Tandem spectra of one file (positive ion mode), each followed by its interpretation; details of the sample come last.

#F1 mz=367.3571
(95.0853 51) "C7H11+";
(97.1009 80) "C7H13+";
(109.1008 88) "C8H13+";
(111.1166 75) "C8H15+";
(121.1008 22) "C9H13+";
(123.1164 100) "C9H15+";
(125.1321 19) "C9H17+";
(137.1319 46) "C10H17+";
(149.1316 20) "C11H17+";
(151.1475 49) "C11H19+";
(156.1377 17);
(163.1473 17) "C12H19+";
(165.1627 24) "C12H21+";
(170.1532 19);
(183.1736 15) "C12H23O+";
(184.1678 19);
(191.1783 22) "C14H23+";
(198.1845 22);
(205.1948 17);
(212.2001 29);
(213.2025 23);
(226.2154 34);
(227.2193 25);
(240.2310 32);
(241.2348 29);
(254.2471 33);
(255.2503 36);
(268.2629 21);
(269.2659 38);
(282.2775 21);
(283.2814 38);
(296.2935 18);
(297.2971 29);
(311.3120 26);
(322.3094 33);
(349.3476 99) "C24H45O+ (loss of H2O)"
Call: The ion is C24H47O2+. Confidence 0.93. tR 30.4 min.

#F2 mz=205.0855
(92.0289 4);
(93.0693 11) "C7H9+";
(95.0851 12);
(105.0685 4) "C8H9+";
(106.8928 5);
(107.0490 11) "C7H7O+ (loss of C5H6O2)";
(107.0851 26) "C8H11+ (loss of C4H2O3)";
(108.0569 4);
(109.1007 21);
(121.0643 5) "C8H9O+ (loss of C4H4O2)";
(121.1008 47) "C9H13+ (loss of C3O3)";
(123.1162 15);
(131.0858 5) "C10H11+ (loss of C2H2O3)";
(132.1737 5);
(133.1004 6) "C10H13+ (loss of C2O3)";
(135.0436 9) "C8H7O2+ (loss of C4H6O)";
(135.0799 100) "C9H11O+ (loss of C3H2O2)";
(135.1163 60);
(145.1004 16);
(149.0592 21) "C9H9O2+ (loss of C3H4O)";
(149.0952 28) "C10H13O+ (loss of C2O2)";
(149.1319 62);
(159.0802 13) "C11H11O+ (loss of CH2O2)";
(159.1162 23);
(161.1309 7);
(162.9302 6);
(163.0746 17) "C10H11O2+ (loss of C2H2O)";
(163.1115 27);
(163.1475 16);
(177.0534 8) "C10H9O3+ (loss of C2H4)";
(177.0904 26) "C11H13O2+ (loss of CO)";
(177.1265 33);
(187.0742 9) "C12H11O2+ (loss of H2O)";
(187.1110 27);
(187.1474 7);
(205.0872 62) "precursor"
Call: The ion is C12H13O3+. Confidence 0.94. tR 30.8 min.

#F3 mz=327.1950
(105.0333 15) "C7H5O+";
(137.0229 38) "C7H5O3+";
(215.0693 95) "C13H11O3+";
(249.1477 9) "C15H21O3+ (loss of C6H6)";
(327.1945 100) "precursor"
Call: Octabenzone, CCCCCCCCOc1ccc(C(=O)c2ccccc2)c(O)c1 or a close isomer (C21H26O3, [M+H]+). Class: Benzene and substituted derivatives. Confidence 0.95. tR 31.0 min.
Structure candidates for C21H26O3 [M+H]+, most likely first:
Octabenzone, CCCCCCCCOc1ccc(C(=O)c2ccccc2)c(O)c1 (0.47)
none of these (0.53)

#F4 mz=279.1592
(109.1009 3) "C8H13+";
(149.0228 100) "C8H5O3+";
(261.2569 5)
Call: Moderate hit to Dibutyl phthalate, CCCCOC(=O)c1ccccc1C(=O)OCCCC; C16H22O4 as [M+H]+. The formula is firmer than the structure. tR 31.6 min.

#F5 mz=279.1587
(95.0853 4) "C7H11+";
(97.1010 4);
(109.1009 4) "C8H13+";
(149.0229 100) "C8H5O3+";
(261.2570 8)
Call: [M+H]+ of C16H22O4. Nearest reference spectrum Dibutyl phthalate, O=C(OCCCC)c1ccccc1C(=O)OCCCC; the fit is partial, so an isomer is as likely. tR 33.8 min.

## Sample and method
Source: Homo sapiens
Acquired on: LTQ Orbitrap Velos
Study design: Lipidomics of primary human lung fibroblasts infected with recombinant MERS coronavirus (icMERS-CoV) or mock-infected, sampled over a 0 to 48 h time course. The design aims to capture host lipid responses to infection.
Material: primary lung fibroblasts
Method: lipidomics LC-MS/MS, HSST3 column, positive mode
Time: 48 h
Treatment: mock infection (control)
Data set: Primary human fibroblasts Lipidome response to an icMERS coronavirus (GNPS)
